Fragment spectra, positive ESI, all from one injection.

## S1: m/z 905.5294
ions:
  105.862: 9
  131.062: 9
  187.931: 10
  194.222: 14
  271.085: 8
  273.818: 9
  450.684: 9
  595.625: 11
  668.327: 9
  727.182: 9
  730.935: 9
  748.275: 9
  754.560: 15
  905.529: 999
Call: Not annotated. Observed at 10.3 min.

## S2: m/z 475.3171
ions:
  89.060: 35
  95.085: 49  # C7H11+
  110.096: 41  # C7H12N+
  140.107: 35  # C8H14NO+
  180.102: 37  # C10H14NO2+
  229.158: 74  # C16H21O+
  247.169: 75  # C16H23O2+
  276.196: 179  # C17H26NO2+
  295.201: 37  # C16H27N2O3+
  309.217: 82  # C17H29N2O3+
  323.234: 41
  439.295: 42  # C27H39N2O3+
  457.306: 321  # C27H41N2O4+
  475.317: 999  # C27H43N2O5+ (precursor)
Call: Ion formula C27H43N2O5+; adduct and structure open. Estimated probability 0.96. Observed at 10.3 min.

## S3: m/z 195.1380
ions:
  57.070: 194  # C4H9+
  97.028: 70  # C5H5O2+
  97.065: 68  # C6H9O+
  111.080: 93  # C7H11O+
  121.101: 70  # C9H13+
  125.060: 403  # C7H9O2+
  135.117: 59  # C10H15+
  137.096: 188  # C9H13O+
  139.075: 999  # C8H11O2+
  149.132: 65  # C11H17+
  153.091: 69  # C9H13O2+
  177.091: 57
  177.127: 148  # C12H17O+
  195.138: 865  # C12H19O2+ (precursor)
Call: Ion formula C12H19O2+; adduct and structure open. Estimated probability 1.00. Observed at 10.5 min.

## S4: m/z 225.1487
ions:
  95.085: 97  # C7H11+
  109.065: 142  # C7H9O+
  121.101: 88  # C9H13+
  123.080: 136  # C8H11O+
  137.096: 109  # C9H13O+
  151.075: 190  # C9H11O2+
  165.091: 181  # C10H13O2+
  165.127: 154  # C11H17O+
  167.107: 83  # C10H15O2+
  169.086: 204  # C9H13O3+
  179.107: 122  # C11H15O2+
  179.143: 107  # C12H19O+
  207.138: 999  # C13H19O2+
  225.149: 398  # C13H21O3+ (precursor)
Call: Ion C13H21O3+, likely [M+H]+ of C13H20O3; structure open. Estimated probability 0.93. Observed at 10.6 min.

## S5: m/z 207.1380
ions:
  119.086: 33  # C9H11+
  123.080: 52  # C8H11O+
  133.065: 82  # C9H9O+
  133.101: 30  # C10H13+
  137.096: 58  # C9H13O+
  147.080: 39  # C10H11O+
  147.117: 34  # C11H15+
  149.096: 69  # C10H13O+
  161.132: 36  # C12H17+
  165.091: 207  # C10H13O2+
  165.127: 29  # C11H17O+
  179.107: 30  # C11H15O2+
  189.127: 37  # C13H17O+
  207.138: 999  # C13H19O2+ (precursor)
Call: Ion formula C13H19O2+; adduct and structure open. Estimated probability 1.00. May be an in-source fragment of S4. Observed at 10.6 min.

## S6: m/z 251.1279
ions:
  97.101: 157  # C7H13+
  121.101: 139  # C9H13+
  125.023: 999  # C6H5O3+
  149.060: 168  # C9H9O2+
  149.096: 97  # C10H13O+
  153.018: 94  # C7H5O4+
  163.112: 124  # C11H15O+
  177.055: 328  # C10H9O3+
  177.127: 107  # C12H17O+
  191.107: 249  # C12H15O2+
  205.122: 399  # C13H17O2+
  223.133: 99  # C13H19O3+
  233.117: 914  # C14H17O3+
  251.127: 421  # C14H19O4+ (precursor)
Call: Ion formula C14H19O4+; adduct and structure open. Estimated probability 1.00. Observed at 10.6 min.

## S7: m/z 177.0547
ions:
  68.997: 201  # C3HO2+
  79.054: 48  # C6H7+
  81.070: 312
  93.070: 60  # C7H9+
  103.054: 83  # C8H7+
  107.049: 77  # C7H7O+
  121.065: 194  # C8H9O+
  131.049: 48  # C9H7O+
  135.044: 124  # C8H7O2+
  135.080: 41
  149.060: 999  # C9H9O2+
  149.096: 56
  159.117: 100
  177.055: 430  # C10H9O3+ (precursor)
Call: Ion formula C10H9O3+; adduct and structure open. Estimated probability 1.00. Possibly an in-source product of S6. Observed at 10.7 min.

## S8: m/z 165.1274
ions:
  71.049: 61  # C4H7O+
  95.049: 106  # C6H7O+
  95.085: 111  # C7H11+
  105.070: 61  # C8H9+
  107.085: 225  # C8H11+
  109.065: 60  # C7H9O+
  119.085: 98  # C9H11+
  121.101: 73  # C9H13+
  123.080: 218  # C8H11O+
  123.117: 76  # C9H15+
  137.096: 79  # C9H13O+
  147.080: 83
  147.117: 177  # C11H15+
  165.127: 999  # C11H17O+ (precursor)
Call: Ion formula C11H17O+; adduct and structure open. Estimated probability 1.00. Observed at 10.7 min.

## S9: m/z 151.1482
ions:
  67.054: 77  # C5H7+
  69.070: 31
  71.085: 32
  81.070: 237  # C6H9+
  95.085: 998  # C7H11+
  105.070: 38
  107.085: 27
  109.065: 89
  109.101: 984  # C8H13+
  123.080: 57
  123.117: 106  # C9H15+
  133.065: 58
  145.065: 30
  151.148: 999  # C11H19+ (precursor)
Call: Ion formula C11H19+; adduct and structure open. Estimated probability 1.00. Observed at 10.7 min.

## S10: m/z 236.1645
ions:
  134.097: 30  # C9H12N+
  148.112: 17  # C10H14N+
  190.159: 42  # C13H20N+
  192.057: 14
  194.127: 10
  208.169: 419  # C13H22NO+
  216.057: 11
  224.062: 13
  236.164: 999  # C14H22NO2+ (precursor)
Call: Ion C14H22NO2+, likely [M+H]+ of C14H21NO2; structure open. Class: Pyridines and derivatives. Estimated probability 0.96. Observed at 10.8 min.

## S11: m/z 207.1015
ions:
  119.085: 81  # C9H11+
  123.080: 106  # C8H11O+
  133.101: 29
  143.086: 62  # C11H11+
  146.073: 28
  147.080: 379  # C10H11O+
  161.096: 247  # C11H13O+
  165.091: 999  # C10H13O2+
  166.094: 20
  171.080: 59  # C12H11O+
  189.091: 735  # C12H13O2+
  207.101: 693  # C12H15O3+ (precursor)
Call: Ion formula C12H15O3+; adduct and structure open. Estimated probability 1.00. Observed at 10.9 min.

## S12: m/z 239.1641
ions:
  95.085: 148  # C7H11+
  107.085: 151  # C8H11+
  109.101: 158  # C8H13+
  119.085: 149  # C9H11+
  121.101: 157  # C9H13+
  123.080: 257  # C8H11O+
  133.101: 124  # C10H13+
  135.117: 999  # C10H15+
  163.112: 211  # C11H15O+
  165.091: 214  # C10H13O2+
  175.148: 565  # C13H19+
  193.158: 130  # C13H21O+
  203.143: 114  # C14H19O+
  239.162: 342  # C14H23O3+ (precursor)
Call: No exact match. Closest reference: 5-hydroxyculmorin, CC1(C)C(O)CCC2(C)C3C(O)CC2(C)C(O)C31 ([M+H-H2O]+ 237.1849), shifted by +1.9793 (+O -CH2). That gives C14H23O3+. The scaffold is a hypothesis. Observed at 10.9 min.

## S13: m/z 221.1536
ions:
  121.101: 171  # C9H13+
  123.080: 219  # C8H11O+
  133.101: 77  # C10H13+
  145.101: 147  # C11H13+
  161.096: 108  # C11H13O+
  161.132: 120  # C12H17+
  163.112: 999  # C11H15O+
  165.091: 138  # C10H13O2+
  175.111: 83  # C12H15O+
  179.106: 88  # C11H15O2+
  185.132: 129  # C14H17+
  203.107: 90
  203.143: 293  # C14H19O+
  221.155: 319  # C14H21O2+ (precursor)
Call: Ion formula C14H21O2+; adduct and structure open. Estimated probability 1.00. Observed at 10.9 min.

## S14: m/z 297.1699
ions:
  107.086: 251  # C8H11+
  123.080: 343  # C8H11O+
  149.096: 359  # C10H13O+
  167.107: 218  # C10H15O2+
  169.085: 332  # C9H13O3+
  177.091: 300  # C11H13O2+
  181.087: 203
  191.143: 208  # C13H19O+
  195.101: 950  # C11H15O3+
  223.097: 214
  233.153: 356  # C15H21O2+
  251.163: 999  # C15H23O3+
  261.148: 387  # C16H21O3+
  279.158: 662  # C16H23O4+
Call: Ion C16H25O5+, likely [M+H]+ of C16H24O5; structure open. Estimated probability 0.83. Observed at 11.0 min.

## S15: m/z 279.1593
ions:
  57.070: 365
  135.080: 176  # C9H11O+
  149.096: 516  # C10H13O+
  175.112: 146  # C12H15O+
  177.091: 999  # C11H13O2+
  191.143: 486  # C13H19O+
  195.101: 162  # C11H15O3+
  205.086: 143  # C12H13O3+
  205.159: 114  # C14H21O+
  215.143: 239  # C15H19O+
  219.138: 421  # C14H19O2+
  233.153: 504  # C15H21O2+
  261.148: 448  # C16H21O3+
  279.157: 310  # C16H23O4+ (precursor)
Call: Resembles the [M+H]+ spectrum of Terrecyclic Acid (C=C1C(=O)CC2C3CCC(C(=O)O)C12CC3(C)C, m/z 249.1485); the precursor differs by +CH2O. That gives C16H22O4 ([M+H]+). The formula is firmer than the structure. Possibly an in-source product of S14. Observed at 11.0 min.

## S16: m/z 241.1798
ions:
  93.070: 67  # C7H9+
  95.085: 43  # C7H11+
  107.085: 40
  121.101: 48  # C9H13+
  125.096: 999  # C8H13O+
  135.080: 120
  137.096: 51  # C9H13O+
  139.111: 87  # C9H15O+
  143.070: 129  # C7H11O3+
  163.148: 40  # C12H19+
  167.106: 194  # C10H15O2+
  195.174: 56  # C13H23O+
  223.169: 205  # C14H23O2+
  241.181: 86  # C14H25O3+ (precursor)
Call: Ion formula C14H25O3+; adduct and structure open. Estimated probability 1.00. Observed at 11.0 min.

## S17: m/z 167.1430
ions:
  59.049: 12
  81.070: 12
  83.085: 41  # C6H11+
  85.064: 240  # C5H9O+
  95.085: 24  # C7H11+
  107.085: 104  # C8H11+
  109.101: 94  # C8H13+
  111.080: 19  # C7H11O+
  121.101: 44  # C9H13+
  123.117: 342  # C9H15+
  125.096: 20  # C8H13O+
  149.096: 13
  149.132: 157  # C11H17+
  167.143: 999  # C11H19O+ (precursor)
Call: Ion formula C11H19O+; adduct and structure open. Estimated probability 1.00. Observed at 11.0 min.

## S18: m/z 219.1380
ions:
  131.085: 91  # C10H11+
  135.080: 107  # C9H11O+
  159.117: 287  # C12H15+
  161.096: 151  # C11H13O+
  163.075: 280  # C10H11O2+
  164.083: 98  # C10H12O2+•
  173.096: 114  # C12H13O+
  173.132: 188  # C13H17+
  177.091: 632  # C11H13O2+
  177.127: 171  # C12H17O+
  191.106: 168  # C12H15O2+
  201.091: 133
  201.127: 155  # C14H17O+
  219.139: 999  # C14H19O2+ (precursor)
Call: Ion formula C14H19O2+; adduct and structure open. Estimated probability 0.99. Observed at 11.1 min.

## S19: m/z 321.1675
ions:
  107.085: 20  # C8H11+
  123.080: 32  # C8H11O+
  155.107: 42  # C9H15O2+
  215.143: 23  # C15H19O+
  228.232: 29
  233.151: 348  # C13H22NaO2+
  259.167: 130  # C15H24NaO2+
  261.145: 28  # C14H22NaO3+
  263.126: 22  # C13H20NaO4+
  263.160: 31  # C14H24NaO3+
  275.162: 146  # C15H24NaO3+
  285.148: 24
  303.157: 170  # C16H24NaO4+
  321.167: 999  # C16H26NaO5+ (precursor)
Call: Ion C16H26NaO5+, likely [M+Na]+ of C16H26O5; structure open. Estimated probability 0.93. Observed at 11.1 min.
Candidates for C16H26O5 [M+Na]+, with the chance of each: CC1CCC2(C)C(C)C(O)OC3OC4(C)CCC1C32OO4 (13%); CC1CCC2C(C)C(O)OC3OC4(C)CCC1C32COO4 (7%); CC1CCC2C(C)C(O)OC3OC4(C)CCCC1C32OO4 (3%); not listed (77%)

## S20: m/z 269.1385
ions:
  109.064: 98  # C7H9O+
  113.059: 322  # C6H9O2+
  121.101: 301  # C9H13+
  123.080: 999  # C8H11O+
  137.096: 450  # C9H13O+
  145.101: 105  # C11H13+
  147.117: 154  # C11H15+
  149.096: 483  # C10H13O+
  163.112: 271  # C11H15O+
  169.086: 98  # C9H13O3+
  187.148: 106
  191.107: 260  # C12H15O2+
  223.169: 123
  233.154: 107
Call: Ion formula C14H21O5+; adduct and structure open. Estimated probability 0.97. Observed at 11.1 min.

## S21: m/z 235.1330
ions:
  133.101: 206  # C10H13+
  147.117: 164  # C11H15+
  149.096: 196  # C10H13O+
  161.096: 168  # C11H13O+
  175.075: 175  # C11H11O2+
  175.112: 425  # C12H15O+
  175.148: 221
  177.091: 242  # C11H13O2+
  179.107: 161  # C11H15O2+
  189.127: 247  # C13H17O+
  193.122: 423  # C12H17O2+
  217.086: 289
  217.122: 227  # C14H17O2+
  235.129: 999
Call: Ion formula C14H19O3+; adduct and structure open. Estimated probability 1.00. Observed at 11.2 min.

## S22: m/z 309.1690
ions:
  111.044: 78  # C6H7O2+
  123.081: 111  # C8H11O+
  137.096: 179  # C9H13O+
  139.075: 146  # C8H11O2+
  153.091: 78  # C9H13O2+
  181.086: 76  # C10H13O3+
  235.130: 125
  243.054: 133
  249.146: 82
  251.125: 98
  261.064: 84
  291.158: 141  # C17H23O4+
  299.116: 94
  309.167: 999  # C17H25O5+ (precursor)
Call: Ion formula C17H25O5+; adduct and structure open. Estimated probability 0.96. Observed at 11.2 min.

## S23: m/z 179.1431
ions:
  95.085: 95  # C7H11+
  107.085: 47  # C8H11+
  109.065: 54  # C7H9O+
  109.101: 80  # C8H13+
  119.085: 49  # C9H11+
  121.101: 97  # C9H13+
  123.080: 137  # C8H11O+
  133.101: 73  # C10H13+
  137.096: 272  # C9H13O+
  137.132: 130  # C10H17+
  151.148: 99  # C11H19+
  161.096: 57
  161.133: 82  # C12H17+
  179.143: 999  # C12H19O+ (precursor)
Call: Ion formula C12H19O+; adduct and structure open. Estimated probability 1.00. Observed at 11.3 min.

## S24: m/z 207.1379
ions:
  119.085: 82  # C9H11+
  121.101: 83  # C9H13+
  123.080: 91  # C8H11O+
  137.096: 112  # C9H13O+
  137.132: 88  # C10H17+
  147.080: 91  # C10H11O+
  147.117: 110  # C11H15+
  151.075: 84  # C9H11O2+
  161.132: 200  # C12H17+
  165.091: 184  # C10H13O2+
  179.143: 380  # C12H19O+
  189.091: 142
  189.127: 131  # C13H17O+
  207.138: 999  # C13H19O2+ (precursor)
Call: Ion formula C13H19O2+; adduct and structure open. Estimated probability 1.00. Observed at 11.3 min.

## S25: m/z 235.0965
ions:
  55.018: 148  # C3H3O+
  147.080: 131  # C10H11O+
  151.075: 102  # C9H11O2+
  161.096: 410  # C11H13O+
  165.091: 166  # C10H13O2+
  175.075: 851  # C11H11O2+
  179.106: 107  # C11H15O2+
  189.091: 999  # C12H13O2+
  193.050: 130  # C10H9O4+
  193.086: 490  # C11H13O3+
  207.065: 203  # C11H11O4+
  207.101: 511  # C12H15O3+
  217.086: 224  # C13H13O3+
  235.096: 257  # C13H15O4+ (precursor)
Call: Ion formula C13H15O4+; adduct and structure open. Estimated probability 1.00. Observed at 11.5 min.

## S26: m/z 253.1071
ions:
  123.080: 73  # C8H11O+
  161.096: 163  # C11H13O+
  165.091: 77  # C10H13O2+
  175.075: 441  # C11H11O2+
  177.091: 77  # C11H13O2+
  179.107: 63  # C11H15O2+
  189.091: 660  # C12H13O2+
  193.050: 64  # C10H9O4+
  193.086: 324  # C11H13O3+
  207.065: 229  # C11H11O4+
  207.102: 624  # C12H15O3+
  207.138: 65
  217.086: 367  # C13H13O3+
  235.096: 999  # C13H15O4+
Call: Ion C13H17O5+, likely [M+H]+ of C13H16O5; structure open. Estimated probability 0.83. Observed at 11.5 min.

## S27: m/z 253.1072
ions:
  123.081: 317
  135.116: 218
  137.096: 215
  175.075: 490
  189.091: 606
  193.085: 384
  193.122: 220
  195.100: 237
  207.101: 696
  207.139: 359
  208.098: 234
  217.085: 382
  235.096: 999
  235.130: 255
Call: Unknown. Observed at 11.5 min.

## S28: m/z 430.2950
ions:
  81.033: 97  # C5H5O+
  93.069: 107  # C7H9+
  95.049: 161  # C6H7O+
  96.080: 690  # C6H10N+
  107.085: 95  # C8H11+
  109.065: 157  # C7H9O+
  109.101: 89  # C8H13+
  112.075: 999  # C6H10NO+
  119.085: 98  # C9H11+
  121.064: 93  # C8H9O+
  121.101: 87  # C9H13+
  124.075: 126  # C7H10NO+
  142.086: 84  # C7H12NO2+
  430.296: 135  # C26H40NO4+ (precursor)
Call: Ion formula C26H40NO4+; adduct and structure open. Estimated probability 1.00. Observed at 11.6 min.

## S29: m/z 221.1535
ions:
  105.070: 34
  121.101: 111  # C9H13+
  123.080: 55  # C8H11O+
  133.101: 29
  145.101: 499  # C11H13+
  161.096: 40  # C11H13O+
  161.132: 48  # C12H17+
  163.112: 999  # C11H15O+
  175.112: 30
  179.106: 28
  185.132: 37
  193.123: 37
  203.143: 46  # C14H19O+
  221.154: 117  # C14H21O2+ (precursor)
Call: Ion formula C14H21O2+; adduct and structure open. Estimated probability 1.00. Observed at 11.6 min.

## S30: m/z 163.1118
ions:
  105.033: 37
  105.070: 148  # C8H9+
  117.070: 55  # C9H9+
  121.101: 132  # C9H13+
  130.078: 95
  143.086: 31
  145.101: 999  # C11H13+
  163.112: 372  # C11H15O+ (precursor)
Call: Ion formula C11H15O+; adduct and structure open. Estimated probability 1.00. Co-elutes with S29, which gives this ion as a fragment: possibly formed in the source. Observed at 11.6 min.

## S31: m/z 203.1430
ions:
  95.049: 219  # C6H7O+
  107.085: 140  # C8H11+
  109.065: 67  # C7H9O+
  119.085: 69  # C9H11+
  133.101: 62  # C10H13+
  145.101: 251  # C11H13+
  147.080: 57  # C10H11O+
  157.101: 87  # C12H13+
  159.117: 163  # C12H15+
  161.096: 162  # C11H13O+
  161.132: 290  # C12H17+
  170.109: 138  # C13H14+•
  185.132: 334  # C14H17+
  203.143: 999  # C14H19O+ (precursor)
Call: Ion formula C14H19O+; adduct and structure open. Estimated probability 1.00. Observed at 11.6 min.

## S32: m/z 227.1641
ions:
  100.112: 135
  121.101: 50  # C9H13+
  123.080: 90  # C8H11O+
  149.096: 37
  153.091: 92  # C9H13O2+
  171.116: 41
  185.096: 39
  185.132: 36
  195.101: 37
  199.112: 51
  199.147: 43
  209.116: 39
  209.153: 999  # C13H21O2+
  227.164: 149  # C13H23O3+ (precursor)
Call: Ion formula C13H23O3+; adduct and structure open. Estimated probability 1.00. Observed at 11.7 min.

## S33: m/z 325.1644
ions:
  57.068: 116
  57.070: 653  # C4H9+
  109.102: 76  # C8H13+
  123.080: 117  # C8H11O+
  125.059: 431  # C7H9O2+
  137.096: 124  # C9H13O+
  151.075: 104  # C9H11O2+
  153.092: 78
  165.091: 153  # C10H13O2+
  183.102: 752  # C10H15O3+
  223.097: 107
  279.158: 999  # C16H23O4+
  289.142: 106  # C17H21O4+
  307.153: 545  # C17H23O5+
Call: Ion formula C17H25O6+; adduct and structure open. Estimated probability 0.98. Observed at 11.8 min.

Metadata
Instrument: LTQ Orbitrap Elite
Run type: blank
Study: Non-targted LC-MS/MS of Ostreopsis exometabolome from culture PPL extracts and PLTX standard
